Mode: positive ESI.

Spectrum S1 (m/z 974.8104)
(91.0541 m/z, 67) (C7H7+);(95.0854 m/z, 90) (C7H11+);(105.0698 m/z, 57) (C8H9+);(109.1010 m/z, 58) (C8H13+);(119.0853 m/z, 74) (C9H11+);(121.1010 m/z, 64) (C9H13+);(131.0852 m/z, 68) (C10H11+);(133.1009 m/z, 61) (C10H13+);(625.5180 m/z, 73) (C41H69O4+);(627.5338 m/z, 100) (C41H71O4+).
-> [M+NH4]+ of TG 60:9, C63H104O6 (rule-based lipid annotation). Retention 69.8 min.

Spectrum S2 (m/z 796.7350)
(95.0854 m/z, 18) (C7H11+);(97.1010 m/z, 8) (C7H13+);(109.1009 m/z, 18) (C8H13+);(123.1165 m/z, 13) (C9H15+);(184.0728 m/z, 39);(239.2360 m/z, 12) (C16H31O+);(509.4560 m/z, 8) (C32H61O4+);(523.4710 m/z, 100) (C33H63O4+);(537.4868 m/z, 37) (C34H65O4+);(551.5021 m/z, 47) (C35H67O4+).
-> [M+NH4]+ of TG 46:0, C49H94O6 (rule-based lipid annotation). Sum composition; the individual chains are not resolved. Retention 69.9 min.

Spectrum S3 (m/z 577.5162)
(95.0854 m/z, 100) (C7H11+);(97.1010 m/z, 51) (C7H13+);(109.1010 m/z, 73) (C8H13+);(111.1166 m/z, 21) (C8H15+);(121.1009 m/z, 39) (C9H13+);(123.1165 m/z, 36) (C9H15+);(135.1165 m/z, 39) (C10H15+);(149.1321 m/z, 20) (C11H17+);(265.2518 m/z, 24) (C18H33O+);(577.5178 m/z, 90) (C37H69O4+ precursor).
-> Ion formula C37H69O4+; adduct and structure open. Class: Glycerolipids. Estimated probability 1.00. Retention 70.9 min.

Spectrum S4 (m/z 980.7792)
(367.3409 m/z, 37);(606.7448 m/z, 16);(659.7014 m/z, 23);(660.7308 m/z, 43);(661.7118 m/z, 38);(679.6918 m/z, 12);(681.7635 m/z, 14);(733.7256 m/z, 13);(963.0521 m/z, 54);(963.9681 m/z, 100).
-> No annotation. Retention 71.1 min.

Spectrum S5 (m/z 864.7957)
(95.0853 m/z, 100) (C7H11+);(97.1009 m/z, 45) (C7H13+);(109.1009 m/z, 67) (C8H13+);(111.1166 m/z, 20) (C8H15+);(121.1008 m/z, 23) (C9H13+);(123.1164 m/z, 37) (C9H15+);(135.1162 m/z, 20) (C10H15+);(565.5170 m/z, 47) (C36H69O4+);(577.5173 m/z, 40) (C37H69O4+);(591.5327 m/z, 42) (C38H71O4+).
-> Lipid: TG 51:1 (C54H102O6, [M+NH4]+). Retention 71.1 min.

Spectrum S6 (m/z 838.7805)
(95.0853 m/z, 17) (C7H11+);(97.1009 m/z, 7) (C7H13+);(109.1009 m/z, 13) (C8H13+);(123.1163 m/z, 9) (C9H15+);(184.0726 m/z, 10);(239.2361 m/z, 12) (C16H31O+);(537.4860 m/z, 25) (C34H65O4+);(551.5019 m/z, 52) (C35H67O4+);(565.5169 m/z, 100) (C36H69O4+);(579.5332 m/z, 18) (C37H71O4+).
-> Lipid: TG 49:0 (C52H100O6, [M+NH4]+). Sum composition; the individual chains are not resolved. Retention 71.1 min.

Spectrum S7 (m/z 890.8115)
(95.0852 m/z, 22) (C7H11+);(97.1008 m/z, 13) (C7H13+);(109.1008 m/z, 15) (C8H13+);(265.2514 m/z, 15) (C18H33O+);(577.5170 m/z, 19) (C37H69O4+);(589.5161 m/z, 16) (C38H69O4+);(591.5323 m/z, 100) (C38H71O4+);(603.5331 m/z, 31) (C39H71O4+);(605.5475 m/z, 24) (C39H73O4+);(617.5468 m/z, 24) (C40H73O4+).
-> Lipid: TG 53:2 (C56H104O6, [M+NH4]+). Sum composition; the individual chains are not resolved. Retention 71.2 min.

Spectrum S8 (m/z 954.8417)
(95.0853 m/z, 83) (C7H11+);(97.1010 m/z, 35) (C7H13+);(109.1009 m/z, 60) (C8H13+);(121.1008 m/z, 48) (C9H13+);(123.1164 m/z, 34) (C9H15+);(135.1164 m/z, 42) (C10H15+);(605.5482 m/z, 100) (C39H73O4+);(653.5476 m/z, 77) (C43H73O4+);(655.5642 m/z, 90) (C43H75O4+);(681.5794 m/z, 44) (C45H77O4+).
-> Lipid: TG 58:5 (C61H108O6, [M+NH4]+). Only the total of carbons and double bonds is known. Retention 71.3 min.

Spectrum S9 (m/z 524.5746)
(268.2990 m/z, 3);(282.3145 m/z, 6) (C19H40N+);(296.3302 m/z, 3);(310.3454 m/z, 3);(328.3564 m/z, 100) (C21H46NO+);(338.3768 m/z, 23) (C23H48N+);(356.3877 m/z, 40) (C23H50NO+);(370.4032 m/z, 26) (C24H52NO+);(394.4396 m/z, 4) (C27H56N+);(524.5751 m/z, 72) (C35H74NO+ precursor).
-> Ion formula C35H74NO+; adduct and structure open. Class: Organonitrogen compounds. Estimated probability 0.98. Retention 71.8 min.

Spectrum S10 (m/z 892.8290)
(95.0854 m/z, 100) (C7H11+);(97.1010 m/z, 48) (C7H13+);(109.1009 m/z, 67) (C8H13+);(111.1166 m/z, 23) (C8H15+);(121.1009 m/z, 25) (C9H13+);(123.1165 m/z, 36) (C9H15+);(135.1165 m/z, 25) (C10H15+);(591.5336 m/z, 40) (C38H71O4+);(593.5483 m/z, 29) (C38H73O4+);(605.5483 m/z, 28) (C39H73O4+).
-> [M+NH4]+ of TG 53:1, C56H106O6 (rule-based lipid annotation). Only the total of carbons and double bonds is known. Retention 71.9 min.

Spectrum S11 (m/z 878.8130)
(95.0853 m/z, 24) (C7H11+);(97.1009 m/z, 13) (C7H13+);(109.1009 m/z, 18) (C8H13+);(123.1164 m/z, 11) (C9H15+);(184.0730 m/z, 18);(265.2517 m/z, 14) (C18H33O+);(577.5172 m/z, 100) (C37H69O4+);(579.5324 m/z, 86) (C37H71O4+);(605.5479 m/z, 86) (C39H73O4+);(607.5628 m/z, 14) (C39H75O4+).
-> Level 3: TG 52:1 | C55H104O6 | [M+NH4]+. Only the total of carbons and double bonds is known. Retention 71.9 min.

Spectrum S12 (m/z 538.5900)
(282.3152 m/z, 5) (C19H40N+);(300.3254 m/z, 51) (C19H42NO+);(328.3568 m/z, 8) (C21H46NO+);(338.3773 m/z, 100) (C23H48N+);(408.4553 m/z, 15) (C28H58N+);(410.4704 m/z, 3);(426.4665 m/z, 3);(450.5027 m/z, 14) (C31H64N+);(492.5498 m/z, 3);(538.5833 m/z, 9).
-> C36H76NO+; most likely C36H75NO as [M+H]+. No structure assigned. Class: Organonitrogen compounds. Estimated probability 0.86. Retention 72.1 min.

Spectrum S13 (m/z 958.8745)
(95.0853 m/z, 28) (C7H11+);(97.1009 m/z, 19) (C7H13+);(109.1009 m/z, 20) (C8H13+);(121.1008 m/z, 18) (C9H13+);(135.1164 m/z, 20) (C10H15+);(293.2829 m/z, 18) (C20H37O+);(603.5333 m/z, 58) (C39H71O4+);(631.5642 m/z, 100) (C41H75O4+);(659.5956 m/z, 80) (C43H79O4+);(687.6258 m/z, 42) (C45H83O4+).
-> [M+NH4]+ of TG 58:3, C61H112O6 (rule-based lipid annotation). Retention 72.1 min.

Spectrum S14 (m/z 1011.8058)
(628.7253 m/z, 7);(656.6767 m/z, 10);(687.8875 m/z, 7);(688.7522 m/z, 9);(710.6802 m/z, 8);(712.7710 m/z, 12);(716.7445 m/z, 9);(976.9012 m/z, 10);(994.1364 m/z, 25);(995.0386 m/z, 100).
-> No annotation. Retention 72.5 min.

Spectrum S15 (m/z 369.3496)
(95.0853 m/z, 6) (C7H11+);(109.1009 m/z, 7) (C8H13+);(135.1164 m/z, 11) (C10H15+);(147.1164 m/z, 15) (C11H15+);(149.1320 m/z, 6) (C11H17+);(161.1319 m/z, 15) (C12H17+);(175.1476 m/z, 6) (C13H19+);(243.2100 m/z, 6) (C18H27+);(259.2413 m/z, 6) (C19H31+);(369.3504 m/z, 100) (C27H45+ precursor).
-> Ion formula C27H45+; adduct and structure open. Class: Steroids and steroid derivatives. Estimated probability 1.00. Retention 72.8 min.

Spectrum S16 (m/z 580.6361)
(296.3302 m/z, 4) (C20H42N+);(300.3249 m/z, 86) (C19H42NO+);(324.3611 m/z, 3);(328.3563 m/z, 3);(338.3768 m/z, 12) (C23H48N+);(562.6273 m/z, 4) (C39H80N+);(580.6374 m/z, 100) (C39H82NO+ precursor).
-> C39H82NO+; most likely C39H81NO as [M+H]+. No structure assigned. Estimated probability 0.72. Retention 72.8 min.

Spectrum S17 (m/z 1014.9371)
(95.0853 m/z, 26) (C7H11+);(97.1010 m/z, 23) (C7H13+);(109.1010 m/z, 21) (C8H13+);(135.1166 m/z, 18) (C10H15+);(321.3143 m/z, 18) (C22H41O+);(659.5965 m/z, 47) (C43H79O4+);(660.5989 m/z, 88);(687.6259 m/z, 45) (C45H83O4+);(688.6303 m/z, 100);(716.6608 m/z, 38).
-> Lipid: TG 62:3 (C65H120O6, [M+NH4]+). Retention 73.3 min.

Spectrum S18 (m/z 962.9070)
(95.0853 m/z, 28) (C7H11+);(97.1010 m/z, 17) (C7H13+);(109.1009 m/z, 23) (C8H13+);(551.5021 m/z, 16) (C35H67O4+);(577.5179 m/z, 74) (C37H69O4+);(579.5323 m/z, 15) (C37H71O4+);(661.6108 m/z, 34) (C43H81O4+);(663.6271 m/z, 78) (C43H83O4+);(689.6423 m/z, 100) (C45H85O4+);(691.6577 m/z, 16) (C45H87O4+).
-> Level 3: TG 58:1 | C61H116O6 | [M+NH4]+. Sum composition; the individual chains are not resolved. Retention 73.3 min.

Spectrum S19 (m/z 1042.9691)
(95.0853 m/z, 16) (C7H11+);(97.1009 m/z, 9) (C7H13+);(109.1009 m/z, 10) (C8H13+);(111.1165 m/z, 7) (C8H15+);(121.1008 m/z, 7) (C9H13+);(135.1164 m/z, 9) (C10H15+);(293.2827 m/z, 9) (C20H37O+);(321.3139 m/z, 18) (C22H41O+);(687.6257 m/z, 100) (C45H83O4+);(715.6569 m/z, 56) (C47H87O4+).
-> C67H128NO6+; most likely C67H124O6 as [M+NH4]+. No structure assigned. Class: Glycerolipids. Estimated probability 0.99. Retention 73.7 min.

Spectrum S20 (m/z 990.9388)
(95.0853 m/z, 41) (C7H11+);(97.1014 m/z, 18) (C7H13+);(109.1007 m/z, 24) (C8H13+);(123.1160 m/z, 24) (C9H15+);(577.5199 m/z, 64) (C37H69O4+);(579.5290 m/z, 19);(605.5468 m/z, 38) (C39H73O4+);(689.6409 m/z, 55) (C45H85O4+);(691.6585 m/z, 100) (C45H87O4+);(717.6732 m/z, 81) (C47H89O4+).
-> Level 3: TG 60:1 | C63H120O6 | [M+NH4]+. Sum composition; the individual chains are not resolved. Retention 73.8 min.

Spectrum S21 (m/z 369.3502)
(95.0854 m/z, 6) (C7H11+);(109.1010 m/z, 7) (C8H13+);(135.1165 m/z, 12) (C10H15+);(147.1165 m/z, 14) (C11H15+);(149.1321 m/z, 7) (C11H17+);(161.1320 m/z, 15) (C12H17+);(175.1476 m/z, 7) (C13H19+);(243.2101 m/z, 7) (C18H27+);(259.2413 m/z, 6) (C19H31+);(369.3507 m/z, 100) (C27H45+ precursor).
-> Ion formula C27H45+; adduct and structure open. Class: Steroids and steroid derivatives. Estimated probability 1.00. Retention 74.0 min.

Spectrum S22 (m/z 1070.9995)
(95.0853 m/z, 13) (C7H11+);(97.1009 m/z, 11) (C7H13+);(109.1009 m/z, 9) (C8H13+);(121.1010 m/z, 7) (C9H13+);(123.1164 m/z, 6) (C9H15+);(135.1165 m/z, 7) (C10H15+);(321.3141 m/z, 18) (C22H41O+);(687.6241 m/z, 10) (C45H83O4+);(715.6569 m/z, 100) (C47H87O4+);(743.6910 m/z, 10) (C49H91O4+).
-> C69H132NO6+; most likely C69H128O6 as [M+NH4]+. No structure assigned. Class: Glycerolipids. Estimated probability 0.98. Retention 74.3 min.

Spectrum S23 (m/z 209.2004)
(100.1119 m/z, 6) (C6H14N+);(139.1226 m/z, 2) (C8H15N2+);(152.1428 m/z, 1) (C10H18N+);(153.1383 m/z, 1) (C9H17N2+);(166.1586 m/z, 1) (C11H20N+);(182.1899 m/z, 4) (C12H24N+);(209.2006 m/z, 100) (C13H25N2+ precursor).
-> C13H25N2+; most likely C13H24N2 as [M+H]+. No structure assigned. Estimated probability 0.82. Retention 74.5 min.

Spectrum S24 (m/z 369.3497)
(109.1009 m/z, 7) (C8H13+);(135.1164 m/z, 11) (C10H15+);(147.1164 m/z, 15) (C11H15+);(149.1321 m/z, 6) (C11H17+);(161.1319 m/z, 14) (C12H17+);(175.1476 m/z, 7) (C13H19+);(215.1786 m/z, 6) (C16H23+);(243.2100 m/z, 6) (C18H27+);(259.2411 m/z, 6) (C19H31+);(369.3505 m/z, 100) (C27H45+ precursor).
-> Ion formula C27H45+; adduct and structure open. Class: Steroids and steroid derivatives. Estimated probability 1.00. Retention 75.0 min.

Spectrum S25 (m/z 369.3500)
(109.1009 m/z, 6) (C8H13+);(135.1164 m/z, 11) (C10H15+);(147.1164 m/z, 13) (C11H15+);(149.1321 m/z, 6) (C11H17+);(161.1320 m/z, 13) (C12H17+);(175.1476 m/z, 7) (C13H19+);(215.1787 m/z, 5) (C16H23+);(243.2099 m/z, 6) (C18H27+);(259.2411 m/z, 5) (C19H31+);(369.3508 m/z, 100) (C27H45+ precursor).
-> Ion formula C27H45+; adduct and structure open. Class: Steroids and steroid derivatives. Estimated probability 1.00. Retention 76.2 min.

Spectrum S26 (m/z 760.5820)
(184.0998 m/z, 100);(281.0947 m/z, 19);(282.0995 m/z, 9);(283.0757 m/z, 13);(431.2050 m/z, 11);(503.1684 m/z, 9);(504.2197 m/z, 8);(505.2916 m/z, 20) (C25H46O8P+);(742.8792 m/z, 13);(743.7233 m/z, 13).
-> Ion formula C42H83NO8P+; adduct and structure open. Class: Glycerophospholipids. Estimated probability 0.92. Retention 79.0 min.

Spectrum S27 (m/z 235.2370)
(95.0855 m/z, 2);(118.1223 m/z, 100) (C6H16NO+);(165.1382 m/z, 3);(179.1061 m/z, 11);(217.1952 m/z, 2).
-> Ion formula C12H31N2O2+; adduct and structure open. Estimated probability 0.97. Retention 79.6 min.

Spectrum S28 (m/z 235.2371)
(118.1225 m/z, 100) (C6H16NO+);(165.1381 m/z, 3);(179.1064 m/z, 11);(217.1947 m/z, 3).
-> Ion formula C12H31N2O2+; adduct and structure open. Estimated probability 0.97. Retention 80.7 min.

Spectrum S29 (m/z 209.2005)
(100.1118 m/z, 6) (C6H14N+);(139.1226 m/z, 2) (C8H15N2+);(152.1427 m/z, 1) (C10H18N+);(153.1382 m/z, 1) (C9H17N2+);(182.1897 m/z, 4) (C12H24N+);(209.2005 m/z, 100) (C13H25N2+ precursor).
-> C13H25N2+; most likely C13H24N2 as [M+H]+. No structure assigned. Estimated probability 0.82. Retention 80.9 min.

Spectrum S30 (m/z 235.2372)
(118.1223 m/z, 100) (C6H16NO+);(165.1374 m/z, 3);(179.1060 m/z, 14);(217.1939 m/z, 2).
-> Ion formula C12H31N2O2+; adduct and structure open. Estimated probability 0.97. Retention 81.8 min.

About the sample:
Sample origin: Homo sapiens
MS platform: LTQ Orbitrap Velos
Time: 0 h
Method: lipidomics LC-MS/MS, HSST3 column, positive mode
Treatment: icMERS-CoV infection
Material: primary lung fibroblasts
Project: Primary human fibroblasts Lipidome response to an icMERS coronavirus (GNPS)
